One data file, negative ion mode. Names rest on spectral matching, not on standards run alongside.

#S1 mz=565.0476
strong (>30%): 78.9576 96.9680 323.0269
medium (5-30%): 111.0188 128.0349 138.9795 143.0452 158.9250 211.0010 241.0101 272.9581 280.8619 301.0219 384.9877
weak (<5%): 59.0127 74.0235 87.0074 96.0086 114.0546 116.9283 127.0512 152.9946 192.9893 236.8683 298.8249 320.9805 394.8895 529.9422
Likely formula C15H24N2O17P2 ([M-H]-, ion C15H23N2O17P2-). Likely class: Pyrimidine nucleotides. (p = 0.99).
Peak assignments: 59.0127 = C2H3O2-; 74.0235 = C2H4NO2-; 78.9576 = O3P-; 96.0086 = C4H2NO2-; 96.9680 = H2O4P-; 111.0188 = C4H3N2O2-; 128.0349 = C5H6NO3-; 138.9795 = C2H4O5P-; 143.0452 = C5H7N2O3-; 241.0101 = C6H10O8P-
Candidates for C15H24N2O17P2 [M-H]-, with the chance of each: Uridine diphosphate glucose, O=c1nc(O)ccn1C1OC(COP(=O)(O)OP(=O)(O)OC2OC(CO)C(O)C(O)C2O)C(O)C1O: 30%; O=CC(O)C(O)C(O)C(CO)OP(=O)(OCC1OC(n2ccc(=O)[nH]c2=O)C(O)C1O)OP(=O)(O)O: 12%; O=c1ccn(C2OC(COP(=O)(O)OP(=O)(O)OC3OC(C(O)CO)C(O)C3O)C(O)C2O)c(=O)[nH]1: 6%; O=c1ccn(C2OC(COP(=O)(O)OP(=O)(O)OCC3(O)OC(CO)C(O)C3O)C(O)C2O)c(=O)[nH]1: 5%; O=c1ccn(C2OC(COP(=O)(O)OP(=O)(O)OCC3OC(O)C(O)C(O)C3O)C(O)C2O)c(=O)[nH]1: 4%; something else: 43%

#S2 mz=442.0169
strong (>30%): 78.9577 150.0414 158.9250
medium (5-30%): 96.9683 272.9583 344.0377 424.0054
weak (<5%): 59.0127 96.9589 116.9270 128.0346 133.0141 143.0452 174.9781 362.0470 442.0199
Level 2: Guanosine diphosphate | C10H15N5O11P2 | [M-H]- | Nc1nc2c(ncn2C2OC(COP(=O)(O)OP(=O)(O)O)C(O)C2O)c(=O)[nH]1.
Peak assignments: 78.9577 = O3P- metaphosphate; 96.9683 = H2O4P- dihydrogen phosphate; 150.0414 = C5H4N5O- (*n1cnc2c(=O)[nH]c(N)nc21); 174.9781 = C5H4O5P-; 344.0377 = C10H11N5O7P- (*P(=O)(O)OCC1OC(n2cnc3c(=O)[nH]c(N)nc32)C(O)C1O); 362.0470 = C10H13N5O8P- (*OP(=O)(O)OCC1OC(n2cnc3c(=O)[nH]c(N)nc32)C(O)C1O)

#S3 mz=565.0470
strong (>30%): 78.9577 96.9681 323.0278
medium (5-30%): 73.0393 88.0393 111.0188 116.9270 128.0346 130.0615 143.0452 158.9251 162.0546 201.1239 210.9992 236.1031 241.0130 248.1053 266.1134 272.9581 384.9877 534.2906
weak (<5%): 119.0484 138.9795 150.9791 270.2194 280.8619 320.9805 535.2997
Likely formula C15H24N2O17P2 ([M-H]-, ion C15H23N2O17P2-). (p = 0.95).
Peak assignments: 73.0393 = C2H5N2O-; 78.9577 = O3P-; 88.0393 = C3H6NO2-; 96.9681 = H2O4P-; 111.0188 = C4H3N2O2-; 119.0484 = C8H7O-; 128.0346 = C5H6NO3-; 138.9795 = C2H4O5P-; 143.0452 = C5H7N2O3-; 162.0546 = C9H8NO2-; 201.1239 = C9H17N2O3-; 210.9992 = C5H8O7P-; 236.1031 = C9H19NO4P-; 323.0278 = C7H17O10P2-
Candidates for C15H24N2O17P2 [M-H]-, with the chance of each: Uridine diphosphate glucose, O=c1nc(O)ccn1C1OC(COP(=O)(O)OP(=O)(O)OC2OC(CO)C(O)C(O)C2O)C(O)C1O: 30%; O=CC(O)C(O)C(O)C(CO)OP(=O)(OCC1OC(n2ccc(=O)[nH]c2=O)C(O)C1O)OP(=O)(O)O: 12%; O=c1ccn(C2OC(COP(=O)(O)OP(=O)(O)OC3OC(C(O)CO)C(O)C3O)C(O)C2O)c(=O)[nH]1: 6%; O=c1ccn(C2OC(COP(=O)(O)OP(=O)(O)OCC3(O)OC(CO)C(O)C3O)C(O)C2O)c(=O)[nH]1: 5%; O=c1ccn(C2OC(COP(=O)(O)OP(=O)(O)OCC3OC(O)C(O)C(O)C3O)C(O)C2O)c(=O)[nH]1: 4%; something else: 43%

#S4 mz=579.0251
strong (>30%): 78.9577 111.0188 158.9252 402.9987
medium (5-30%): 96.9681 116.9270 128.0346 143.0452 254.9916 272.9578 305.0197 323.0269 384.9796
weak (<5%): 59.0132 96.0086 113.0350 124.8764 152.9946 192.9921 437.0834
Neutral formula C15H22N2O18P2 ([M-H]-); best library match Uridine 5'-diphosphoglucuronic acid, SMILES O=C(O)C1OC(OP(=O)(O)OP(=O)(O)OCC2OC(n3ccc(=O)[nH]c3=O)C(O)C2O)C(O)C(O)C1O. Regioisomers cannot be ruled out by MS2.
Peak assignments: 78.9577 = O3P-; 96.9681 = H2O4P-; 111.0188 = C4H3N2O2-; 192.9921 = C4H7N2O3P2-; 305.0197 = C14H10O6P-; 384.9796 = C10H10O14P-

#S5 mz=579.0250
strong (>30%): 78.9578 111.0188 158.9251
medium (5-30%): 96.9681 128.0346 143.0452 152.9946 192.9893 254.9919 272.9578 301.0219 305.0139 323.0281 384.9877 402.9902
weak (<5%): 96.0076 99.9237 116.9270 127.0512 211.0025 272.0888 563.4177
C15H22N2O18P2, seen as [M-H]-. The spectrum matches Uridine 5'-diphosphoglucuronic acid, O=C(O)C1OC(OP(=O)(O)OP(=O)(O)OCC2OC(n3ccc(=O)[nH]c3=O)C(O)C2O)C(O)C(O)C1O (MSI level 2). A positional isomer or stereoisomer could give the same spectrum.
Peak assignments: 78.9578 = O3P-; 96.9681 = H2O4P-; 111.0188 = C4H3N2O2-; 192.9893 = C5H6O6P-; 323.0281 = C7H17O10P2-

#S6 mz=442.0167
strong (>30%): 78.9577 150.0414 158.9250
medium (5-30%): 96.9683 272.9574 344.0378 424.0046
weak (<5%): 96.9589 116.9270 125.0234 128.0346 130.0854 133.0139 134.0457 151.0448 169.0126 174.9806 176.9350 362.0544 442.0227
C10H15N5O11P2, seen as [M-H]-. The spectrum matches Guanosine diphosphate, Nc1nc2c(ncn2C2OC(COP(=O)(O)OP(=O)(O)O)C(O)C2O)c(=O)[nH]1 (MSI level 2).
Peak assignments: 78.9577 = O3P- metaphosphate; 96.9683 = H2O4P- dihydrogen phosphate; 150.0414 = C5H4N5O- (*n1cnc2c(=O)[nH]c(N)nc21); 344.0378 = C10H11N5O7P- (*P(=O)(O)OCC1OC(n2cnc3c(=O)[nH]c(N)nc32)C(O)C1O); 424.0046 = C10H12N5O10P2-

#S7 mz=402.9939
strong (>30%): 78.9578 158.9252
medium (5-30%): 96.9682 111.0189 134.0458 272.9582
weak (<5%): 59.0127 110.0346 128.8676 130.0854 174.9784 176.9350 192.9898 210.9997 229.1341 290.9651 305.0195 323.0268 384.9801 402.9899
[M-H]-, C9H14N2O12P2, [nH]1c(=O)ccn(C2OC(COP(=O)(O)OP(=O)(O)O)C(O)C2O)c1=O, Uridine 5'-diphosphate [level 2] May be an in-source fragment of S4.
Peak assignments: 78.9578 = O3P- metaphosphate; 96.9682 = H2O4P- dihydrogen phosphate; 111.0189 = C4H3N2O2- (*n1ccc(=O)[nH]c1=O); 174.9784 = C5H4O5P-; 192.9898 = C5H6O6P-; 210.9997 = C5H8O7P-; 272.9582 = C8H5NO6P2-•; 290.9651 = C5H9O10P2- (*C1OC(COP(=O)(O)OP(=O)(O)O)C(O)C1O); 323.0268 = C9H12N2O9P- (*OP(=O)(O)OCC1OC(n2ccc(=O)[nH]c2=O)C(O)C1O); 384.9801 = C9H11N2O11P2-; 402.9899 = C9H13N2O12P2- (precursor)

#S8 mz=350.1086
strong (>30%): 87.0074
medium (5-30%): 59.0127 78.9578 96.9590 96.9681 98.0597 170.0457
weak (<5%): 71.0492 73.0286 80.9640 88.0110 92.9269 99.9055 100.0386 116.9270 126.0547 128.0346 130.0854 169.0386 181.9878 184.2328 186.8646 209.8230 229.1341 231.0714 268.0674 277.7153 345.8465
Likely formula C13H21NO10 ([M-H]-, ion C13H20NO10-). (p = 0.97).
Peak assignments: 59.0127 = C2H3O2-; 87.0074 = C3H3O3-; 98.0597 = C5H8NO-
Candidates for C13H21NO10 [M-H]-, with the chance of each: N-Acetyl-9-O-acetylneuraminic acid, CC(=O)NC1C(O)CC(O)(C(=O)O)OC1C(O)C(O)COC(C)=O: 30%; 7-O-Acetyl-N-acetylneuraminic acid, CC(=O)NC1C(O)CC(O)(C(=O)O)OC1C(OC(C)=O)C(O)CO: 8%; CC(=O)NC1C(O)CC(O)(C(=O)O)OC1C(=O)C(O)C(O)C(C)O: 4%; CC(=O)NC(C(O)CC(=O)C(=O)O)C(O)C(O)C(O)COC(C)=O: 4%; CC(=O)N(C(C)=O)C1C(O)CC(O)(C(=O)O)OC1C(O)C(O)CO: 4%; something else: 50%

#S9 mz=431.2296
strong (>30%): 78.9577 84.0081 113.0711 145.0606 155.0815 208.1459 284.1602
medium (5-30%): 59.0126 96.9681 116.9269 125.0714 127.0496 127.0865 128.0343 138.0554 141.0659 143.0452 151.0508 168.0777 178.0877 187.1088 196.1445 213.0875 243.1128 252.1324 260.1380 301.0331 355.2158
Likely formula C22H32N4O5 ([M-H]-, ion C22H31N4O5-). (p = 0.98).
Peak assignments: 59.0126 = C2H3O2-; 84.0081 = C3H2NO2-; 113.0711 = C5H9N2O-; 125.0714 = C6H9N2O-; 127.0496 = C5H7N2O2-; 127.0865 = C6H11N2O-; 128.0343 = C5H6NO3-; 138.0554 = C7H8NO2-; 141.0659 = C6H9N2O2-; 143.0452 = C5H7N2O3-; 145.0606 = C5H9N2O3-; 151.0508 = C7H7N2O2-; 155.0815 = C7H11N2O2-; 168.0777 = C9H12O3-•; 196.1445 = C10H18N3O-; 208.1459 = C13H20O2-•; 243.1128 = C14H15N2O2-; 252.1324 = C12H18N3O3-; 260.1380 = C14H18N3O2-; 284.1602 = C13H22N3O4-

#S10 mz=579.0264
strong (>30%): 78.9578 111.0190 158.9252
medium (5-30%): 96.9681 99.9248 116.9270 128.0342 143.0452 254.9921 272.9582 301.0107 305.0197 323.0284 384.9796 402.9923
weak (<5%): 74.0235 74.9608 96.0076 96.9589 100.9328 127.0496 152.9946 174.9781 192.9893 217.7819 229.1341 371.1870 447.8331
Neutral formula C15H22N2O18P2 ([M-H]-); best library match Uridine 5'-diphosphoglucuronic acid, SMILES O=C(O)C1OC(OP(=O)(O)OP(=O)(O)OCC2OC(n3ccc(=O)[nH]c3=O)C(O)C2O)C(O)C(O)C1O. Isomers are not excluded.
Peak assignments: 78.9578 = O3P-; 96.9681 = H2O4P-; 111.0190 = C4H3N2O2-; 174.9781 = C5H4O5P-; 192.9893 = C5H6O6P-; 305.0197 = C14H10O6P-; 323.0284 = C7H17O10P2-; 384.9796 = C10H10O14P-; 402.9923 = C9H13N2O12P2-

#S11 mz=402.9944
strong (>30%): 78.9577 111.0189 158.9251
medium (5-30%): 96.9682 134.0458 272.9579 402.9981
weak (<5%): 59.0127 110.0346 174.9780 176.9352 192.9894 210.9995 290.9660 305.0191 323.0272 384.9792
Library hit: Uridine 5'-diphosphate; C9H14N2O12P2; [M-H]-; O=c1ccn(C2OC(COP(=O)(O)OP(=O)(O)O)C(O)C2O)c(=O)[nH]1.
Peak assignments: 78.9577 = O3P- metaphosphate; 96.9682 = H2O4P- dihydrogen phosphate; 111.0189 = C4H3N2O2- (*n1ccc(=O)[nH]c1=O); 174.9780 = C5H4O5P-; 192.9894 = C5H6O6P-; 210.9995 = C5H8O7P-; 272.9579 = C8H5NO6P2-•; 290.9660 = C5H9O10P2- (*C1OC(COP(=O)(O)OP(=O)(O)O)C(O)C1O); 323.0272 = C9H12N2O9P- (*OP(=O)(O)OCC1OC(n2ccc(=O)[nH]c2=O)C(O)C1O)

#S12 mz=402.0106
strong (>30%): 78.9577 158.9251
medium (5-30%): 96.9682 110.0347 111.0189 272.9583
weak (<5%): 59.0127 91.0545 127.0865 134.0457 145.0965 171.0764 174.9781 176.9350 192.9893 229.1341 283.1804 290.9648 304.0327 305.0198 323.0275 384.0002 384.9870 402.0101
Cytidine 5'-diphosphate, C9H15N3O11P2, [M-H]-, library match (level 2). SMILES Nc1ccn(C2OC(COP(=O)(O)OP(=O)(O)O)C(O)C2O)c(=O)n1.
Peak assignments: 78.9577 = O3P- metaphosphate; 96.9682 = H2O4P- dihydrogen phosphate; 110.0347 = C4H4N3O- (*n1ccc(N)nc1=O); 174.9781 = C5H4O5P-; 192.9893 = C5H6O6P-; 304.0327 = C9H11N3O7P- (*P(=O)(O)OCC1OC(n2ccc(N)nc2=O)C(O)C1O); 402.0101 = C9H14N3O11P2- (precursor)

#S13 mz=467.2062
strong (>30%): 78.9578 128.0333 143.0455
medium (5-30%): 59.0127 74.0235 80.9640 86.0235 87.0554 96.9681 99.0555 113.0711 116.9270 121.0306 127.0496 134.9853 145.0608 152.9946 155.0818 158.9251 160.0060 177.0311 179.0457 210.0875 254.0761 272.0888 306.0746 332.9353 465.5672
Likely formula C22H32N4O5 ([M+Cl]-, ion C22H32ClN4O5-). This ion alone may not settle the call. (p = 0.90).
Peak assignments: 59.0127 = C2H3O2-; 74.0235 = C2H4NO2-; 78.9578 = CClO2-; 86.0235 = C3H4NO2-; 87.0554 = C3H7N2O-; 96.9681 = CH2ClO3-; 99.0555 = C4H7N2O-; 113.0711 = C5H9N2O-; 127.0496 = C5H7N2O2-; 134.9853 = C4H4ClO3-; 143.0455 = C5H7N2O3-; 145.0608 = C5H9N2O3-; 152.9946 = C4H6ClO4-; 155.0818 = C7H11N2O2-; 177.0311 = C7H10ClO3-; 210.0875 = C9H12N3O3-; 254.0761 = C10H12N3O5-; 272.0888 = C13H12N4O3-•; 306.0746 = C15H15ClN2O3-•

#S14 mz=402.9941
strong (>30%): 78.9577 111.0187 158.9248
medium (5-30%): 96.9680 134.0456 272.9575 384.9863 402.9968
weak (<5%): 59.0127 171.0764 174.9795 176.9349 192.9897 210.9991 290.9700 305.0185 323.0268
The ion is C9H13N2O12P2-. Possibly formed in the source. (p = 1.00).
Peak assignments: 78.9577 = O3P-; 96.9680 = H2O4P-; 111.0187 = C4H3N2O2-; 134.0456 = C4H8NO4-; 272.9575 = C8H5NO6P2-•

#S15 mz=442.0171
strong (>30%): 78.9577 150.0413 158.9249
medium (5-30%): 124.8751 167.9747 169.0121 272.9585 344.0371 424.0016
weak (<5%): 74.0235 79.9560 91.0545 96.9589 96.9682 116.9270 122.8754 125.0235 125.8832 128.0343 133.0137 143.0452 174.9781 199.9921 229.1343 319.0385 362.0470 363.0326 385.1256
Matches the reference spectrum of Guanosine diphosphate. Formula C10H15N5O11P2, ion [M-H]-, structure Nc1nc2c(ncn2C2OC(COP(=O)(O)OP(=O)(O)O)C(O)C2O)c(=O)[nH]1.
Peak assignments: 78.9577 = O3P- metaphosphate; 96.9682 = H2O4P- dihydrogen phosphate; 150.0413 = C5H4N5O- (*n1cnc2c(=O)[nH]c(N)nc21); 174.9781 = C5H4O5P-; 344.0371 = C10H11N5O7P- (*P(=O)(O)OCC1OC(n2cnc3c(=O)[nH]c(N)nc32)C(O)C1O); 362.0470 = C10H13N5O8P- (*OP(=O)(O)OCC1OC(n2cnc3c(=O)[nH]c(N)nc32)C(O)C1O); 424.0016 = C10H12N5O10P2-

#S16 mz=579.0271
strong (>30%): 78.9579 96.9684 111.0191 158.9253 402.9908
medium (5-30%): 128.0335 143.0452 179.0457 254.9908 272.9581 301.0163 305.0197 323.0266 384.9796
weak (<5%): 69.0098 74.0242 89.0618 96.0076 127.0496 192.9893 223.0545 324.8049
Uridine 5'-diphosphoglucuronic acid, C15H22N2O18P2, [M-H]-, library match (level 2). SMILES O=C(O)C1OC(OP(=O)(O)OP(=O)(O)OCC2OC(n3ccc(=O)[nH]c3=O)C(O)C2O)C(O)C(O)C1O Stereochemistry is not determined.
Peak assignments: 78.9579 = O3P-; 96.9684 = H2O4P-; 111.0191 = C4H3N2O2-; 192.9893 = C5H6O6P-; 305.0197 = C14H10O6P-; 384.9796 = C10H10O14P-

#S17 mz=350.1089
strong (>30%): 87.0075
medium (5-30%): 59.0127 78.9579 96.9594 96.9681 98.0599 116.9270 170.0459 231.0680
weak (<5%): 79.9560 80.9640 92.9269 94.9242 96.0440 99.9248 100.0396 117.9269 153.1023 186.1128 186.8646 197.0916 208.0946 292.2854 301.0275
Likely formula C13H21NO10 ([M-H]-, ion C13H20NO10-). (p = 0.97).
Peak assignments: 59.0127 = C2H3O2-; 87.0075 = C3H3O3-; 98.0599 = C5H8NO-
Candidates for C13H21NO10 [M-H]-, with the chance of each: N-Acetyl-9-O-acetylneuraminic acid, CC(=O)NC1C(O)CC(O)(C(=O)O)OC1C(O)C(O)COC(C)=O: 30%; 7-O-Acetyl-N-acetylneuraminic acid, CC(=O)NC1C(O)CC(O)(C(=O)O)OC1C(OC(C)=O)C(O)CO: 8%; CC(=O)NC1C(O)CC(O)(C(=O)O)OC1C(=O)C(O)C(O)C(C)O: 4%; CC(=O)NC(C(O)CC(=O)C(=O)O)C(O)C(O)C(O)COC(C)=O: 4%; CC(=O)N(C(C)=O)C1C(O)CC(O)(C(=O)O)OC1C(O)C(O)CO: 4%; something else: 50%

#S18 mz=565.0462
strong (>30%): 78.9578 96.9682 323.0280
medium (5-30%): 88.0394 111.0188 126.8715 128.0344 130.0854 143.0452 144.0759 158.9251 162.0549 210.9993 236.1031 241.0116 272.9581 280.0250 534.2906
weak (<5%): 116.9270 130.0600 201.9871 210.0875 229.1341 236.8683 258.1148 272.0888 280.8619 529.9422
Likely formula C15H24N2O17P2 ([M-H]-, ion C15H23N2O17P2-). Likely class: Pyrimidine nucleotides. (p = 0.95).
Peak assignments: 78.9578 = O3P-; 88.0394 = C3H6NO2-; 96.9682 = H2O4P-; 111.0188 = C4H3N2O2-; 128.0344 = C5H6NO3-; 130.0854 = C6H12NO2-; 143.0452 = C5H7N2O3-; 162.0549 = C9H8NO2-; 210.0875 = C7H17NO4P-; 210.9993 = C5H8O7P-; 236.1031 = C9H19NO4P-; 272.0888 = C8H19NO7P-; 323.0280 = C7H17O10P2-
Candidates for C15H24N2O17P2 [M-H]-, with the chance of each: Uridine diphosphate glucose, O=c1nc(O)ccn1C1OC(COP(=O)(O)OP(=O)(O)OC2OC(CO)C(O)C(O)C2O)C(O)C1O: 30%; O=CC(O)C(O)C(O)C(CO)OP(=O)(OCC1OC(n2ccc(=O)[nH]c2=O)C(O)C1O)OP(=O)(O)O: 12%; O=c1ccn(C2OC(COP(=O)(O)OP(=O)(O)OC3OC(C(O)CO)C(O)C3O)C(O)C2O)c(=O)[nH]1: 6%; O=c1ccn(C2OC(COP(=O)(O)OP(=O)(O)OCC3(O)OC(CO)C(O)C3O)C(O)C2O)c(=O)[nH]1: 5%; O=c1ccn(C2OC(COP(=O)(O)OP(=O)(O)OCC3OC(O)C(O)C(O)C3O)C(O)C2O)c(=O)[nH]1: 4%; something else: 43%

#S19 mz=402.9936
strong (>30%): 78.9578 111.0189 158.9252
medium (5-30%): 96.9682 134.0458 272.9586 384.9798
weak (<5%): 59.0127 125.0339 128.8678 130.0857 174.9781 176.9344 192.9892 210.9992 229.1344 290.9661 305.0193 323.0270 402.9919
[M-H]- of Uridine 5'-diphosphate (C9H14N2O12P2); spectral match. O=c1ccn(C2OC(COP(=O)(O)OP(=O)(O)O)C(O)C2O)c(=O)[nH]1.
Peak assignments: 78.9578 = O3P- metaphosphate; 96.9682 = H2O4P- dihydrogen phosphate; 111.0189 = C4H3N2O2- (*n1ccc(=O)[nH]c1=O); 174.9781 = C5H4O5P-; 192.9892 = C5H6O6P-; 210.9992 = C5H8O7P-; 272.9586 = C8H5NO6P2-•; 290.9661 = C5H9O10P2- (*C1OC(COP(=O)(O)OP(=O)(O)O)C(O)C1O); 323.0270 = C9H12N2O9P- (*OP(=O)(O)OCC1OC(n2ccc(=O)[nH]c2=O)C(O)C1O); 384.9798 = C9H11N2O11P2-; 402.9919 = C9H13N2O12P2- (precursor)

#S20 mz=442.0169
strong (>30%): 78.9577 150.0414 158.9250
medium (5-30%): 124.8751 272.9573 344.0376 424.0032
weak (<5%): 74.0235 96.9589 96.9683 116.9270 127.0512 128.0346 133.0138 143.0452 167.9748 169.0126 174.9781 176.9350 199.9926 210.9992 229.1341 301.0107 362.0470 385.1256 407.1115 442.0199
Level 2: Guanosine diphosphate | C10H15N5O11P2 | [M-H]- | Nc1nc2c(ncn2C2OC(COP(=O)(O)OP(=O)(O)O)C(O)C2O)c(=O)[nH]1.
Peak assignments: 78.9577 = O3P- metaphosphate; 96.9683 = H2O4P- dihydrogen phosphate; 150.0414 = C5H4N5O- (*n1cnc2c(=O)[nH]c(N)nc21); 174.9781 = C5H4O5P-; 210.9992 = C5H8O7P-; 344.0376 = C10H11N5O7P- (*P(=O)(O)OCC1OC(n2cnc3c(=O)[nH]c(N)nc32)C(O)C1O); 362.0470 = C10H13N5O8P- (*OP(=O)(O)OCC1OC(n2cnc3c(=O)[nH]c(N)nc32)C(O)C1O); 424.0032 = C10H12N5O10P2-

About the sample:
Study organism: Rattus norvegicus
Mass spectrometer: Thermo Q Exactive HF-X Orbitrap
Method: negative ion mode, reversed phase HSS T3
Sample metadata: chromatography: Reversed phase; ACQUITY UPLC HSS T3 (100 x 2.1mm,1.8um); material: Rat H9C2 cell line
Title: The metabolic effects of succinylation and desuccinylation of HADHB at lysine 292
